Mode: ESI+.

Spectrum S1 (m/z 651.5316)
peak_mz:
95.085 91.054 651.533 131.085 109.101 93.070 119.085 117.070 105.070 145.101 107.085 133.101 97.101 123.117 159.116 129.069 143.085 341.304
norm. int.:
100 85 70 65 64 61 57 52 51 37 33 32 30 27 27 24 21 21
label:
[C7H11+] [C7H7+] [precursor] [C10H11+] [C8H13+] [C7H9+] [C9H11+] [C9H9+] [C8H9+] [C11H13+] [C8H11+] [C10H13+] [C7H13+] [C9H15+] [C12H15+] [C10H9+] [C11H11+] [C21H41O3+]
Result: Ion formula C43H71O4+; adduct and structure open. Confidence 0.97. tR 48.7 min.

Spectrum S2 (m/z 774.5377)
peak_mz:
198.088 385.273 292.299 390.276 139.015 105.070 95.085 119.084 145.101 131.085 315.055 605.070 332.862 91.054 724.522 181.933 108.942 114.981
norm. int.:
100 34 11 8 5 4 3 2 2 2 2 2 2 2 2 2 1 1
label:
[C6H17NO4P+] [C25H37O3+] [C20H38N+] [C20H41NO4P+] [C3H8O4P+] - - - - - - - - - - - - -
Result: Ion formula C45H77NO7P+; adduct and structure open. Likely class: Glycerophospholipids. Confidence 0.91. tR 54.4 min.

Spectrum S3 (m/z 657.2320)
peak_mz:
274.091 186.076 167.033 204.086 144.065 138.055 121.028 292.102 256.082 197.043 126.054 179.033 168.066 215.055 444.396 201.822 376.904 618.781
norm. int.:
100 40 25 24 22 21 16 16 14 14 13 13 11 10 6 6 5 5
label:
[C11H16NO7+] [C8H12NO4+] [C8H7O4+] [C8H14NO5+] [C6H10NO3+] [C7H8NO2+] [C7H5O2+] [C11H18NO8+] [C11H14NO6+] [C9H9O5+] [C6H8NO2+] [C9H7O4+] [C8H10NO3+] [C9H11O6+] - - - -
Result: Ion formula C25H41N2O18+; adduct and structure open. Confidence 1.00. tR 46.4 min.

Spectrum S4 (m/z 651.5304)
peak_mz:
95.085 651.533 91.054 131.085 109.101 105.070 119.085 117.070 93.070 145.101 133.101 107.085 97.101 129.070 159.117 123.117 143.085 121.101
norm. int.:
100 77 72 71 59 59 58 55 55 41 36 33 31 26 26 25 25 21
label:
[C7H11+] [precursor] [C7H7+] [C10H11+] [C8H13+] [C8H9+] [C9H11+] [C9H9+] [C7H9+] [C11H13+] [C10H13+] [C8H11+] [C7H13+] [C10H9+] [C12H15+] [C9H15+] [C11H11+] [C9H13+]
Result: Likely formula C43H72O5 ([M+H-H2O]+, ion C43H71O4+). Likely class: Glycerolipids. Confidence 0.95. tR 51.8 min.

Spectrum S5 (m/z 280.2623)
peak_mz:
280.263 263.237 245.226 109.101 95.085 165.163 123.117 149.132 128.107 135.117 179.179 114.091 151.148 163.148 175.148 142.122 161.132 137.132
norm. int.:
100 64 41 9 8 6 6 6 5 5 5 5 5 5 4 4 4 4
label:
[precursor] [C18H31O+] [C18H29+] [C8H13+] [C7H11+] [C12H21+] [C9H15+] [C11H17+] [C7H14NO+] [C10H15+] [C13H23+] [C6H12NO+] [C11H19+] [C12H19+] - [C8H16NO+] - [C10H17+]
Result: Ion formula C18H34NO+; adduct and structure open. Confidence 1.00. tR 46.4 min.

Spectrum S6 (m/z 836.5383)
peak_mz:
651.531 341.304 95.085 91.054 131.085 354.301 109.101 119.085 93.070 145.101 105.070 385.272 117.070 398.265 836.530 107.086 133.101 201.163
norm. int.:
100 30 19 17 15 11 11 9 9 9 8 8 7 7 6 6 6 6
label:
- [C21H41O3+] [C7H11+] [C7H7+] [C10H11+] [C21H40NO3+] [C8H13+] [C9H11+] [C7H9+] [C11H13+] [C8H9+] - [C9H9+] [C18H41NO6P+] - [C8H11+] [C10H13+] [C15H21+]
Result: phosphatidylserine; PS 40:6; C46H78NO10P; [M+H]+. tR 49.0 min.

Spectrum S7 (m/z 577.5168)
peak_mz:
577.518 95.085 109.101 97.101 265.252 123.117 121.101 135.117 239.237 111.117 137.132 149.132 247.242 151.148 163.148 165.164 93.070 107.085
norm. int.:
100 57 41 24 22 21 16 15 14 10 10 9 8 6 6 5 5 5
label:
[precursor] [C7H11+] [C8H13+] [C7H13+] [C18H33O+] [C9H15+] [C9H13+] [C10H15+] [C16H31O+] [C8H15+] [C10H17+] [C11H17+] [C18H31+] [C11H19+] [C12H19+] [C12H21+] [C7H9+] [C8H11+]
Result: Ion formula C37H69O4+; adduct and structure open. Confidence 1.00. tR 48.3 min.

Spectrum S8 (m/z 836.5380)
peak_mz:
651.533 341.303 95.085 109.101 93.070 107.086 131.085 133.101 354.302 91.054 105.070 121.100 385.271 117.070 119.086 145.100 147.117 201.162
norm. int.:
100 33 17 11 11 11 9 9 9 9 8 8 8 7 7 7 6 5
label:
- [C21H41O3+] [C7H11+] [C8H13+] [C7H9+] [C8H11+] [C10H11+] [C10H13+] - [C7H7+] [C8H9+] [C9H13+] - [C9H9+] [C9H11+] [C11H13+] [C11H15+] -
Result: [M+H]+ of PS 40:6, C46H78NO10P (rule-based lipid annotation). tR 50.0 min.

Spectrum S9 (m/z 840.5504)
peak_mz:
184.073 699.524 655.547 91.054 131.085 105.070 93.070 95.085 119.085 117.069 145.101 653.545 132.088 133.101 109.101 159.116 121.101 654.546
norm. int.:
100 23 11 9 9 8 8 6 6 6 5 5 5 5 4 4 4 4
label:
[C5H15NO4P+] - - [C7H7+] [C10H11+] [C8H9+] [C7H9+] [C7H11+] [C9H11+] [C9H9+] [C11H13+] - - [C10H13+] [C8H13+] - - -
Result: Ion formula C49H79NO8P+; adduct and structure open. Confidence 0.99. tR 49.3 min.

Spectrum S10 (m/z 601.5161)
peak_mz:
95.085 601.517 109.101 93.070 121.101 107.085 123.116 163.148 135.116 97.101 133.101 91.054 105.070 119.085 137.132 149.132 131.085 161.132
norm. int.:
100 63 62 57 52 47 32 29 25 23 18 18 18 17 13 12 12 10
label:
[C7H11+] [precursor] [C8H13+] [C7H9+] [C9H13+] [C8H11+] [C9H15+] [C12H19+] [C10H15+] [C7H13+] [C10H13+] [C7H7+] [C8H9+] [C9H11+] [C10H17+] [C11H17+] [C10H11+] [C12H17+]
Result: Likely formula C39H70O5 ([M+H-H2O]+, ion C39H69O4+). Confidence 0.96. tR 46.7 min.

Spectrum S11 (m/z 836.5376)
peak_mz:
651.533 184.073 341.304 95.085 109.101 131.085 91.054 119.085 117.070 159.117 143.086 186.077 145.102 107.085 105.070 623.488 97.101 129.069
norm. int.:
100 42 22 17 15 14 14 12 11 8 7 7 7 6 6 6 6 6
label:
- - [C21H41O3+] [C7H11+] [C8H13+] [C10H11+] [C7H7+] [C9H11+] [C9H9+] [C12H15+] [C11H11+] - [C11H13+] [C8H11+] [C8H9+] [C37H67O7+] [C7H13+] [C10H9+]
Result: Fragments are those of a phosphatidylserine. Mass fits PS 40:6, C46H78NO10P, as [M+H]+. tR 52.1 min.

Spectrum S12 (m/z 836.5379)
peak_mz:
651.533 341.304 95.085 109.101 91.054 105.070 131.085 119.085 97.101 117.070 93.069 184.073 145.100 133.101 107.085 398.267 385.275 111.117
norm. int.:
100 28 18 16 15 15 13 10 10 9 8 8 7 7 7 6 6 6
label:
- [C21H41O3+] [C7H11+] [C8H13+] [C7H7+] [C8H9+] [C10H11+] [C9H11+] [C7H13+] [C9H9+] [C7H9+] - [C11H13+] [C10H13+] [C8H11+] - [C25H37O3+] [C8H15+]
Result: phosphatidylserine; PS 40:6; C46H78NO10P; [M+H]+. Sum composition; the individual chains are not resolved. tR 51.0 min.

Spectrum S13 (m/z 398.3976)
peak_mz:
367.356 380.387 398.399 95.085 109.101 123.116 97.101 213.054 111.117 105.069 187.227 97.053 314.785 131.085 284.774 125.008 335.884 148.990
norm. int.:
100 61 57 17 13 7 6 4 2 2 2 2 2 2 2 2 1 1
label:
[C24H47O2+] [C25H50NO+] [precursor] [C7H11+] [C8H13+] [C9H15+] [C7H13+] - - - - - - - - - - -
Result: Likely formula C25H51NO2 ([M+H]+, ion C25H52NO2+). Confidence 0.96. tR 46.6 min.
Ranked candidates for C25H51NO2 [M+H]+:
CCCCCCCCCCCCCCCCCCCCCC(=O)N(C)CCO (in silico): 0.19
other: 0.81

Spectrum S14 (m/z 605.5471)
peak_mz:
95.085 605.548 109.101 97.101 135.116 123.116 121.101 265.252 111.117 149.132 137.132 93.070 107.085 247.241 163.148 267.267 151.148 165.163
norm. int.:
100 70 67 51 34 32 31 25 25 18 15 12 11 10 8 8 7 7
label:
[C7H11+] [precursor] [C8H13+] [C7H13+] [C10H15+] [C9H15+] [C9H13+] [C18H33O+] [C8H15+] [C11H17+] [C10H17+] [C7H9+] [C8H11+] [C18H31+] [C12H19+] [C18H35O+] [C11H19+] [C12H21+]
Result: Likely formula C39H74O5 ([M+H-H2O]+, ion C39H73O4+). Confidence 0.95. tR 52.9 min.

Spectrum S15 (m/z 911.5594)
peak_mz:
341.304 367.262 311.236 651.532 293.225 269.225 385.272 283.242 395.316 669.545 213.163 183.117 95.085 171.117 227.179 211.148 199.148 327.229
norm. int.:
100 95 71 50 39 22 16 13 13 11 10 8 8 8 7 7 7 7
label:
[C21H41O3+] - [C22H31O+] - [C22H29+] [C20H29+] - [C21H31+] [C24H43O4+] [C43H73O5+] [C16H21+] [C14H15+] [C7H11+] [C13H15+] [C17H23+] [C16H19+] [C15H19+] [C15H36O5P+]
Result: Likely formula C49H83O13P ([M+H]+, ion C49H84O13P+). Confidence 0.93. tR 48.7 min.

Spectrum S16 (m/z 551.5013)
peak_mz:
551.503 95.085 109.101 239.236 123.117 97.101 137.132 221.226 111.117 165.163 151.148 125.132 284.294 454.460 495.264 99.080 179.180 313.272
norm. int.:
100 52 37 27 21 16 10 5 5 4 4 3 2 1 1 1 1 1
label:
[precursor] [C7H11+] [C8H13+] [C16H31O+] [C9H15+] [C7H13+] [C10H17+] [C16H29+] [C8H15+] [C12H21+] [C11H19+] [C9H17+] - - - - - -
Result: Ion formula C35H67O4+; adduct and structure open. Confidence 1.00. tR 47.9 min.

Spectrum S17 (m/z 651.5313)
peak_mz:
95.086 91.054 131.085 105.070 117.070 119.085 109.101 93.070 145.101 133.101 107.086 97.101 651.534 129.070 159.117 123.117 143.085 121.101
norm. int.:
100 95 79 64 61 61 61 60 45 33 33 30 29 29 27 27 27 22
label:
[C7H11+] [C7H7+] [C10H11+] [C8H9+] [C9H9+] [C9H11+] [C8H13+] [C7H9+] [C11H13+] [C10H13+] [C8H11+] [C7H13+] [precursor] [C10H9+] [C12H15+] [C9H15+] [C11H11+] [C9H13+]
Result: Likely formula C43H72O5 ([M+H-H2O]+, ion C43H71O4+). Confidence 0.95. tR 55.5 min.

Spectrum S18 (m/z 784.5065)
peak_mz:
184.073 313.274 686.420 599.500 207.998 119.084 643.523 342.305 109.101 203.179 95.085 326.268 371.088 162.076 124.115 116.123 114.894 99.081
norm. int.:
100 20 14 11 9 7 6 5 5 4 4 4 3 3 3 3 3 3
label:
[C5H15NO4P+] [C19H37O3+] - [C39H67O4+] - [C9H11+] [C41H72O3P+] - [C8H13+] [C15H23+] [C7H11+] - - - - - - -
Result: Likely formula C42H74NO10P ([M+H]+, ion C42H75NO10P+). Confidence 0.96. tR 45.0 min.

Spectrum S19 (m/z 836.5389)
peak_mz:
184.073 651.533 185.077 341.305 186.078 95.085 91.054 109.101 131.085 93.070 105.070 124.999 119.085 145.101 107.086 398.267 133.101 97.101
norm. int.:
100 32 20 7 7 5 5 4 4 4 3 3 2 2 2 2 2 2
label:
- - - [C21H41O3+] - [C7H11+] [C7H7+] [C8H13+] [C10H11+] - - - - - - - - -
Result: Level 3: PS 40:6 | C46H78NO10P | [M+H]+. tR 53.1 min.

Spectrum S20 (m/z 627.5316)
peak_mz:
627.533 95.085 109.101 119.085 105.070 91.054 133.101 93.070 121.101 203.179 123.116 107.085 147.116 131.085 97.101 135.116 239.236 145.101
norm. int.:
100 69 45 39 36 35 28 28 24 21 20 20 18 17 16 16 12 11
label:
[precursor] [C7H11+] [C8H13+] [C9H11+] [C8H9+] [C7H7+] [C10H13+] [C7H9+] [C9H13+] [C15H23+] [C9H15+] [C8H11+] [C11H15+] [C10H11+] [C7H13+] [C10H15+] [C16H31O+] [C11H13+]
Result: Likely formula C41H72O5 ([M+H-H2O]+, ion C41H71O4+). Confidence 0.96. tR 48.5 min.

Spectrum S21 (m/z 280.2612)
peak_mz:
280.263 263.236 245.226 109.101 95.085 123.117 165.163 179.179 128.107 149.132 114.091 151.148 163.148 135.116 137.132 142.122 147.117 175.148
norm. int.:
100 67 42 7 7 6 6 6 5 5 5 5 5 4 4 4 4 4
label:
[precursor] [C18H31O+] [C18H29+] [C8H13+] [C7H11+] [C9H15+] [C12H21+] [C13H23+] [C7H14NO+] [C11H17+] [C6H12NO+] [C11H19+] [C12H19+] [C10H15+] [C10H17+] [C8H16NO+] [C11H15+] -
Result: Ion formula C18H34NO+; adduct and structure open. Confidence 1.00. tR 50.4 min.

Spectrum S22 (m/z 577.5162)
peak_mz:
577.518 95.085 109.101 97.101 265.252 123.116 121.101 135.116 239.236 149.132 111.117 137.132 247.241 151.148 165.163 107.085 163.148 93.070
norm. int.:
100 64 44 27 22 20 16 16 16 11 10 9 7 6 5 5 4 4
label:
[precursor] [C7H11+] [C8H13+] [C7H13+] [C18H33O+] [C9H15+] [C9H13+] [C10H15+] [C16H31O+] [C11H17+] [C8H15+] [C10H17+] [C18H31+] [C11H19+] [C12H21+] [C8H11+] [C12H19+] [C7H9+]
Result: Ion formula C37H69O4+; adduct and structure open. Likely class: Glycerolipids. Confidence 1.00. tR 49.4 min.

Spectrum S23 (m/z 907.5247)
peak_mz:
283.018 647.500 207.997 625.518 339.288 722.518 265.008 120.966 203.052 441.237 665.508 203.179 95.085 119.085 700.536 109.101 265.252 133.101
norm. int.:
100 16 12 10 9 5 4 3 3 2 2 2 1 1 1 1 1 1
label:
[C6H13NaO9P+] - - - [C21H39O3+] - [C6H11NaO8P+] - - - - - - - - - - -
Result: Likely formula C47H81O13P ([M+Na]+, ion C47H81NaO13P+). Likely class: Glycerophospholipids. Confidence 0.97. tR 45.0 min.

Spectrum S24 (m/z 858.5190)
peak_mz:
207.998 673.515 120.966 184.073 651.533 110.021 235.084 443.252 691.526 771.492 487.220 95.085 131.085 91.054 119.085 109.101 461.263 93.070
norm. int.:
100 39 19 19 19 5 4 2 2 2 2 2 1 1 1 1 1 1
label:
[C3H8NNaO6P+] - - - - [C3H5NNaO2+] - - - - - - - - - - - -
Result: Likely formula C46H78NO10P ([M+Na]+, ion C46H78NNaO10P+). Confidence 0.98. tR 51.0 min.

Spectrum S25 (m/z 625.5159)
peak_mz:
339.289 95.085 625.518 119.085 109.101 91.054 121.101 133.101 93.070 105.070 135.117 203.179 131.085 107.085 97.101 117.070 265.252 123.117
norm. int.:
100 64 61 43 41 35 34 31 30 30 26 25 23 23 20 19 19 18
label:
[C21H39O3+] [C7H11+] [precursor] [C9H11+] [C8H13+] [C7H7+] [C9H13+] [C10H13+] [C7H9+] [C8H9+] [C10H15+] [C15H23+] [C10H11+] [C8H11+] [C7H13+] [C9H9+] [C18H33O+] [C9H15+]
Result: Likely formula C41H70O5 ([M+H-H2O]+, ion C41H69O4+). Likely class: Glycerolipids. Confidence 0.98. tR 53.3 min.

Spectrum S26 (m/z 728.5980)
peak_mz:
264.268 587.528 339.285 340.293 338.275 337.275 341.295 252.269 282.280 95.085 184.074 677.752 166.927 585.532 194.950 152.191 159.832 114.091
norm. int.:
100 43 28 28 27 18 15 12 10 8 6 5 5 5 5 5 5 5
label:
[C18H34N+] - - - - [C24H35N+•] - [C17H34N+] [C18H36NO+] [C7H11+] - - - - - - - [C6H12NO+]
Result: hexosylceramide; HexCer 18:1;O2/18:0; C42H81NO8; [M+H]+. tR 55.4 min.

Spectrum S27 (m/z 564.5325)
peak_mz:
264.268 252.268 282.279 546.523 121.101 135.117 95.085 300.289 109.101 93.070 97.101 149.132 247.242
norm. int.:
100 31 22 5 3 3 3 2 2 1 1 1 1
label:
[C18H34N+] [C17H34N+] [C18H36NO+] [C36H68NO2+] - - - - - - - - -
Result: Fragments are those of a ceramide. Mass fits Cer 18:1;O2/18:1, C36H69NO3, as [M+H]+. Double-bond positions are not determined. tR 47.2 min.

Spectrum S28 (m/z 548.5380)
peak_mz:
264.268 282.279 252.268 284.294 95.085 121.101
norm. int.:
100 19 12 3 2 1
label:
[C18H34N+] [C18H36NO+] [C17H34N+] - - -
Result: Head-group and chain ions give ceramide: Cer 18:1;O2/18:0, C36H71NO3, [M+H-H2O]+. tR 48.2 min.

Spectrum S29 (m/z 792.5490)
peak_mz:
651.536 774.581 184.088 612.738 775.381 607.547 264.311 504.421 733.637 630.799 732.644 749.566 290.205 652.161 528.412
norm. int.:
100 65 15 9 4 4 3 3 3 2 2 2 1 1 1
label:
[C43H71O4+] - - - - - - - - - - - - - -
Result: PE 40:6, C45H78NO8P, [M+H]+; phosphatidylethanolamine by its class-specific fragments. tR 55.0 min.

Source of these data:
Organism or sample type: Mus musculus
Acquired on: LTQ Orbitrap Velos
Time: 2 days
Extract: MPLEx chloroform/methanol, lipid phase
Method: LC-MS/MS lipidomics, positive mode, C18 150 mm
Strain: C57BL/6J
Material: brain cortex
Treatment: West Nile virus E218A mutant
Title: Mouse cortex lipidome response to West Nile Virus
